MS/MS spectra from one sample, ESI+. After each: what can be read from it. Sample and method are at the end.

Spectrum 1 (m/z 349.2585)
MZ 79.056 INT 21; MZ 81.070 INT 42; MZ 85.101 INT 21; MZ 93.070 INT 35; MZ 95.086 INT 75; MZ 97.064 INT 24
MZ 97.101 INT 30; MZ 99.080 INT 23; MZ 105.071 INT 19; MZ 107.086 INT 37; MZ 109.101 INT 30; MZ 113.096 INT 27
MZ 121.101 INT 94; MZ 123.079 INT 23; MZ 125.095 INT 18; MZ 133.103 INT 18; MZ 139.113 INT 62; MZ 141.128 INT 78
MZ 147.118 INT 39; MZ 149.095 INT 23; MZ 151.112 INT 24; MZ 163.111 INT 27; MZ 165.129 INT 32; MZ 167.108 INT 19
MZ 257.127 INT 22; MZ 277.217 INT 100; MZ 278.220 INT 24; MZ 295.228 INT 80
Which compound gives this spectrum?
C18H37O6+; most likely C18H36O6 as [M+H]+. No structure assigned. Confidence 0.95. It comes off at 294 s.
Peak assignments: 79.056 C6H7+; 81.070 C6H9+; 85.101 C6H13+; 93.070 C7H9+; 95.086 C7H11+; 97.064 C6H9O+; 97.101 C7H13+; 99.080 C6H11O+; 105.071 C8H9+; 107.086 C8H11+; 109.101 C8H13+; 113.096 C7H13O+; 121.101 C9H13+; 125.095 C8H13O+; 133.103 C10H13+; 139.113 C9H15O+; 141.128 C9H17O+; 147.118 C11H15+; 149.095 C10H13O+; 151.112 C10H15O+; 163.111 C11H15O+; 165.129 C11H17O+; 167.108 C10H15O2+; 277.217 C18H29O2+; 295.228 C18H31O3+
Candidates for C18H36O6 [M+H]+, with the chance of each: 9,10,12,13-Tetrahydroxyoctadecanoic acid, CCCCCC(O)C(O)CC(O)C(O)CCCCCCCC(=O)O 0.34; Tetrasclerol E, CCCC(O)C(O)CCC(O)C(O)CCCCCCCCC(=O)O 0.06; other 0.60

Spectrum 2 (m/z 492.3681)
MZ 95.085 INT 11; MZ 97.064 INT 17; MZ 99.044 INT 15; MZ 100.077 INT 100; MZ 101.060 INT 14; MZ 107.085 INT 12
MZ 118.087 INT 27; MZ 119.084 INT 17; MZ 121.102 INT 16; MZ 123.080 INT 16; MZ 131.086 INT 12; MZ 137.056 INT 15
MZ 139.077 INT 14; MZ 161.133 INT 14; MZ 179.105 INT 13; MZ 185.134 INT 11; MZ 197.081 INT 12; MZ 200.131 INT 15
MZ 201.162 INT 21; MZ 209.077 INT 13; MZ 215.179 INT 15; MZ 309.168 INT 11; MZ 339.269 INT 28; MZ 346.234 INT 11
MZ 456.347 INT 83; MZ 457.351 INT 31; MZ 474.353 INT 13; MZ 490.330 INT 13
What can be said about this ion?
Composition C29H50NO5+; not identified further. Likely class: Steroids and steroid derivatives. Confidence 0.99. It comes off at 334 s.
Peak assignments: 95.085 C7H11+; 97.064 C6H9O+; 99.044 C5H7O2+; 100.077 C5H10NO+; 101.060 C5H9O2+; 107.085 C8H11+; 118.087 C5H12NO2+; 121.102 C9H13+; 131.086 C10H11+; 139.077 C8H11O2+; 161.133 C12H17+; 185.134 C14H17+; 197.081 C10H13O4+; 215.179 C16H23+; 309.168 C17H25O5+; 456.347 C29H46NO3+
Candidates for C29H49NO5 [M+H]+, with the chance of each: CCOC(=O)CCNC(=O)CCC(C)C1CCC2C3C(O)CC4CC(O)CCC4(C)C3CCC12C 0.04; Val-DCA, CC(C)C(NC(=O)CCC(C)C1CCC2C3CCC4CC(O)CCC4(C)C3CC(O)C12C)C(=O)O 0.03; CCC(NC(=O)CCC(C)C1CCC2C3C(O)CC4CC(O)CCC4(C)C3CCC12C)C(=O)OC 0.03; other 0.90

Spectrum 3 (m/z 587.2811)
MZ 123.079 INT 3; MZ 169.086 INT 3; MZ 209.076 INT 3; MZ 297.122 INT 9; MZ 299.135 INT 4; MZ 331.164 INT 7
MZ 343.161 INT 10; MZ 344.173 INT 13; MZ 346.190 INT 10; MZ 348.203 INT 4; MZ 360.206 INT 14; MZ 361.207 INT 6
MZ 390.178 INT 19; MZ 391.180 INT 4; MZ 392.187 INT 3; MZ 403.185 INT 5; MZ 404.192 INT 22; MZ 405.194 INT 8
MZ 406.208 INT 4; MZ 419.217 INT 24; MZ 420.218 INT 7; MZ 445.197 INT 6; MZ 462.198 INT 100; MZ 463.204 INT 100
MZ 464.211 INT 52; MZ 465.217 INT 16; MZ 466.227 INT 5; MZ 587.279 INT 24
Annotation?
C33H39N4O6+; most likely C33H38N4O6 as [M+H]+. No structure assigned. Confidence 0.91. It comes off at 314 s.
Peak assignments: 297.122 C12H17N4O5+; 343.161 C14H23N4O6+; 403.185 C21H27N2O6+; 419.217 C22H31N2O6+; 463.204 C30H27N2O3+
Candidates for C33H38N4O6 [M+H]+, with the chance of each: C=CC1=C(C)C(=O)NC1=CC1=NC(=Cc2[nH]c(CC3NC(=O)C(CC)=C3C)c(C)c2CCC(=O)O)C(CCC(=O)O)=C1C (in silico) 0.12; other 0.88

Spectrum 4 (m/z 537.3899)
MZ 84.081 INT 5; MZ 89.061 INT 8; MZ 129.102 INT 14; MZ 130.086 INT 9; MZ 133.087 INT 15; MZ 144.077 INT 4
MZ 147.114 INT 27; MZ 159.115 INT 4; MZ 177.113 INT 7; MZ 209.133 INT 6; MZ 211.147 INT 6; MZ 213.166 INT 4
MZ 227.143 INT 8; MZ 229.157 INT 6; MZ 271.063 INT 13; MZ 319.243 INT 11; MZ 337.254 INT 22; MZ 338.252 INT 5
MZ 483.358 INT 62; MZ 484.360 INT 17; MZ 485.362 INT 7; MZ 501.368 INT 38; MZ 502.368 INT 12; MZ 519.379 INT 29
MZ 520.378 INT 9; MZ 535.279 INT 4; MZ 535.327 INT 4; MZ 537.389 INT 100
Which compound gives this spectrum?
C30H52N2O6, [M+H]+: Lys-CA or an isomer (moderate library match). CC(CCC(=O)NC(CCCCN)C(=O)O)C1CCC2C3C(O)CC4CC(O)CCC4(C)C3CC(O)C12C. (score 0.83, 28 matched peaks). It comes off at 292 s.
Peak assignments: 84.081 C5H10N+; 129.102 C6H13N2O+; 130.086 C6H12NO2+; 147.114 C6H15N2O2+; 209.133 C16H17+; 211.147 C16H19+; 213.166 C16H21+; 227.143 C16H19O+; 229.157 C11H21N2O3+; 338.252 C16H36NO6+; 483.358 C30H47N2O3+; 501.368 C30H49N2O4+; 519.379 C30H51N2O5+; 537.389 C30H53N2O6+ precursor

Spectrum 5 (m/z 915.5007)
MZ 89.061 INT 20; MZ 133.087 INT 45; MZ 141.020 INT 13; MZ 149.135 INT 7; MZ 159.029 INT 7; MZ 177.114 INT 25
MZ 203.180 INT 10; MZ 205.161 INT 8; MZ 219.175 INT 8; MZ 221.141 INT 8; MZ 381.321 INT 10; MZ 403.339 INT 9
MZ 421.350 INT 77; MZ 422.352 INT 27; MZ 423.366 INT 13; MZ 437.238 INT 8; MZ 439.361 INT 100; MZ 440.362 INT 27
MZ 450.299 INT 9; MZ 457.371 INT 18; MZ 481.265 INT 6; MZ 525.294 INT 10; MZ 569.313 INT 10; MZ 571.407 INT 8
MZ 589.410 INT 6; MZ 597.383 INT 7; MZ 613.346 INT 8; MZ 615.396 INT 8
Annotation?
C46H75O18+; most likely C46H74O18 as [M+H]+. No structure assigned. Confidence 0.93. It comes off at 286 s.
Peak assignments: 89.061 C4H9O2+; 133.087 C6H13O3+; 141.020 C6H5O4+; 159.029 C6H7O5+; 177.114 C8H17O4+; 203.180 C15H23+; 219.175 C15H23O+; 221.141 C10H21O5+; 403.339 C30H43+; 423.366 C30H47O+; 437.238 C20H37O10+; 439.361 C30H47O2+; 457.371 C30H49O3+; 481.265 C22H41O11+; 525.294 C24H45O12+; 569.313 C26H49O13+; 571.407 C28H59O11+; 589.410 C35H57O7+; 613.346 C28H53O14+

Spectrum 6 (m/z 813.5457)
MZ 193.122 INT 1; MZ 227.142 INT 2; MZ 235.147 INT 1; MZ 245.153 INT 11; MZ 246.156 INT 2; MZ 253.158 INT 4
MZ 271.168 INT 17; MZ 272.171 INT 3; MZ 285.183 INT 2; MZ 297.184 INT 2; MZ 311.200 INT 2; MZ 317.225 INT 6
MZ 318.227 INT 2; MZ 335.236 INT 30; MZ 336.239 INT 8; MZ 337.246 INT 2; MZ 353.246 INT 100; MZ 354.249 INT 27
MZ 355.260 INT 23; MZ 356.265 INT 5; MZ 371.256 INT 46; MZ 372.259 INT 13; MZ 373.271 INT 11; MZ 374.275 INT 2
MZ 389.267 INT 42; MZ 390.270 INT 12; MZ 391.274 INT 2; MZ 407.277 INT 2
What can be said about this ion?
Composition C48H77O10+; not identified further. Likely class: Steroids and steroid derivatives. Confidence 1.00. It comes off at 323 s.
Peak assignments: 245.153 C16H21O2+; 271.168 C18H23O2+; 317.225 C24H29+; 335.236 C24H31O+; 353.246 C24H33O2+; 371.256 C24H35O3+; 389.267 C24H37O4+

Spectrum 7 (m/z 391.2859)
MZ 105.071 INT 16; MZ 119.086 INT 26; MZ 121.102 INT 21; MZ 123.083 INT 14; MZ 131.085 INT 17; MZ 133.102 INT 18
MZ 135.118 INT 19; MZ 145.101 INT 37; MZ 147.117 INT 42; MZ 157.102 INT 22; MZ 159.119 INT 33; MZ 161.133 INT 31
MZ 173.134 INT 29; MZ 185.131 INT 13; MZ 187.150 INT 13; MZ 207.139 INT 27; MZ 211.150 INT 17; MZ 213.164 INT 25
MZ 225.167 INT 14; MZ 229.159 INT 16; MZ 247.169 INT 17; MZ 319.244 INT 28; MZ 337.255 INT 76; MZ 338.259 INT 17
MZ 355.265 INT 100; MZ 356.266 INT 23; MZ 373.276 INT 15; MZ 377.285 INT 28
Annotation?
[M+H-H2O]+ of cholic acid (C24H40O5); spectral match. CC(CCC(=O)O)C1CCC2C3C(O)CC4CC(O)CCC4(C)C3CC(O)C12C The spectrum does not separate it from 3a,4b,7a-trihydroxy-5b-cholanoic acid (CC(CCC(=O)O)C1CCC2C3C(O)CC4C(O)C(O)CCC4(C)C3CCC12C). (Lipids and lipid-like molecules / Steroids and steroid derivatives). It comes off at 289 s.
Peak assignments: 105.071 C8H9+; 119.086 C9H11+; 121.102 C9H13+; 131.085 C10H11+; 133.102 C10H13+; 135.118 C10H15+; 145.101 C11H13+; 147.117 C11H15+; 157.102 C12H13+; 159.119 C12H15+; 161.133 C12H17+; 173.134 C13H17+; 185.131 C14H17+; 187.150 C14H19+; 207.139 C13H19O2+; 211.150 C16H19+; 213.164 C16H21+; 229.159 C16H21O+; 247.169 C16H23O2+; 319.244 C24H31+; 337.255 C24H33O+; 355.265 C24H35O2+; 373.276 C24H37O3+

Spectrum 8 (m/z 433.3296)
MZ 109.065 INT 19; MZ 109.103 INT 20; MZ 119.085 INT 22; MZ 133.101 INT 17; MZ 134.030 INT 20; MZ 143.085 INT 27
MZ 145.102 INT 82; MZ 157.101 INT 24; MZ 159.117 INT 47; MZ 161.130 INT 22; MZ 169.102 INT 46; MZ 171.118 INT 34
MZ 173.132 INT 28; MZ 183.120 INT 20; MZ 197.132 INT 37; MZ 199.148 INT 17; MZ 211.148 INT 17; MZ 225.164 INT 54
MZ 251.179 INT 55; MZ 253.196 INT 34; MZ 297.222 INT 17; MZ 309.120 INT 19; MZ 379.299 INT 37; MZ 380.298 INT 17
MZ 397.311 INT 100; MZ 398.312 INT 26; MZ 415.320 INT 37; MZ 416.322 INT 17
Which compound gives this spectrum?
Composition C27H45O4+; not identified further. Likely class: Steroids and steroid derivatives. Confidence 1.00. It comes off at 330 s.
Peak assignments: 109.065 C7H9O+; 119.085 C9H11+; 133.101 C10H13+; 143.085 C11H11+; 145.102 C11H13+; 157.101 C12H13+; 159.117 C12H15+; 169.102 C13H13+; 171.118 C13H15+; 173.132 C13H17+; 197.132 C15H17+; 199.148 C15H19+; 211.148 C16H19+; 225.164 C17H21+; 379.299 C27H39O+; 397.311 C27H41O2+; 415.320 C27H43O3+

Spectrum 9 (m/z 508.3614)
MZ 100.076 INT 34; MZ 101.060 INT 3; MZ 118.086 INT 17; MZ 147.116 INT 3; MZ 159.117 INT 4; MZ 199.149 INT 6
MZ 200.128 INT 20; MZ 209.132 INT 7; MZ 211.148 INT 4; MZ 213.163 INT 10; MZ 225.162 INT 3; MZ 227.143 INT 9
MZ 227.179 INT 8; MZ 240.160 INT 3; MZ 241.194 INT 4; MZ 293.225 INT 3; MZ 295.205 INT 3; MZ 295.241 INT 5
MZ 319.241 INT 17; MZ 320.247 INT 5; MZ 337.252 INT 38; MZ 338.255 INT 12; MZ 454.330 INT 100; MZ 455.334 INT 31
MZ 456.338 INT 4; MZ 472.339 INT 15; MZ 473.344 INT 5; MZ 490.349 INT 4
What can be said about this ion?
Level 3: C29H49NO6 | [M+H]+ | Val-CA or isomer | CC(C)C(NC(=O)CCC(C)C1CCC2C3C(O)CC4CC(O)CCC4(C)C3CC(O)C12C)C(=O)O. It comes off at 327 s.
Peak assignments: 118.086 C5H12NO2+; 147.116 C11H15+; 159.117 C12H15+; 199.149 C15H19+; 200.128 C10H18NO3+; 209.132 C16H17+; 211.148 C16H19+; 213.163 C16H21+; 227.143 C16H19O+; 227.179 C17H23+; 241.194 C18H25+

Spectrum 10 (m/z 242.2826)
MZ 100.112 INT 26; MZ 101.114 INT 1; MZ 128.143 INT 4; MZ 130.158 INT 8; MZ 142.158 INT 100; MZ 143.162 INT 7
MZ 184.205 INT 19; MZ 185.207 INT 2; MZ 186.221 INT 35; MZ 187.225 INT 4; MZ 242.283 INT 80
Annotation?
Level 2: Tetrabutylammonium | C16H36N | [M]+ | CCCC[N+](CCCC)(CCCC)CCCC. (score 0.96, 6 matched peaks). It comes off at 319 s.
Peak assignments: 100.112 C6H14N+; 128.143 C8H18N+; 130.158 C8H20N+; 142.158 C9H20N+; 184.205 C12H26N+; 186.221 C12H28N+; 242.283 C16H36N+ precursor

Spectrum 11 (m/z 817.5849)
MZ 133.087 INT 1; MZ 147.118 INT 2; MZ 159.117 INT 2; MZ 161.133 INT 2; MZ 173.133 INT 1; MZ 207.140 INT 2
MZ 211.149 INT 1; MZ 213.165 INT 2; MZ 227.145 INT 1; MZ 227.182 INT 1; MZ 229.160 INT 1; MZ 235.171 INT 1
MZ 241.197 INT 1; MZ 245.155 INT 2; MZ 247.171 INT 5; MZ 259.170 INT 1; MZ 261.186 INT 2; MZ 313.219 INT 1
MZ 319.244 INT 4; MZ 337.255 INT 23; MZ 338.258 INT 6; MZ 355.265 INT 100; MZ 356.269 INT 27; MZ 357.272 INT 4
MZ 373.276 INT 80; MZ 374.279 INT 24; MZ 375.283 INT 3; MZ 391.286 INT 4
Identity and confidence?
Composition C48H81O10+; not identified further. Likely class: Steroids and steroid derivatives. Confidence 1.00. It comes off at 287 s.
Peak assignments: 247.171 C16H23O2+; 337.255 C24H33O+; 355.265 C24H35O2+; 373.276 C24H37O3+
Candidates for C24H40O5 [2M+H]+, with the chance of each: cholic acid, CC(CCC(=O)O)C1CCC2C3C(O)CC4CC(O)CCC4(C)C3CC(O)C12C 0.30; other 0.70

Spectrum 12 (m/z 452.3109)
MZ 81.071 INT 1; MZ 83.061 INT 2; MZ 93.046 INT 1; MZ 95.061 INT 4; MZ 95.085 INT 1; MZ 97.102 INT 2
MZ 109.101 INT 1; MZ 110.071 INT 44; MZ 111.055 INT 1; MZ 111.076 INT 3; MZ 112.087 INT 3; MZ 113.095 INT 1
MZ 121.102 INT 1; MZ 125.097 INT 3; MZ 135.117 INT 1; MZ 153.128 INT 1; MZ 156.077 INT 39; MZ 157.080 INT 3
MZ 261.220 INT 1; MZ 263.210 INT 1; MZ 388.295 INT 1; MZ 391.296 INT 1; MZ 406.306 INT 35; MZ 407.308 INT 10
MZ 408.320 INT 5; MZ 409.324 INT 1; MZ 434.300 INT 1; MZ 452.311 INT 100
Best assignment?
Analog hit: FA 18:2 amide of histidine | [M+H]+ | delta +34.0055 | +H2O2. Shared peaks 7, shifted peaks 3. So [M+H]+ of C24H41N3O5. Likely change: two hydroxyls across a double bond. The formula is firmer than the structure. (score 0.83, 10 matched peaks). It comes off at 296 s.
Peak assignments: 81.071 C6H9+; 83.061 C4H7N2+; 93.046 C5H5N2+; 95.061 C5H7N2+; 95.085 C7H11+; 110.071 C5H8N3+; 112.087 C5H10N3+; 156.077 C6H10N3O2+; 406.306 C23H40N3O3+; 434.300 C24H40N3O4+; 452.311 C24H42N3O5+ precursor

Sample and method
Source: Homo sapiens
Instrument: maXis
Extract: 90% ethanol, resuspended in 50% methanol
Material: feces (swab extract)
Method: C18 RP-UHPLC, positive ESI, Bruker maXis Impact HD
Data set: feeding study
Tags: human, fecal, swab wash test
Repository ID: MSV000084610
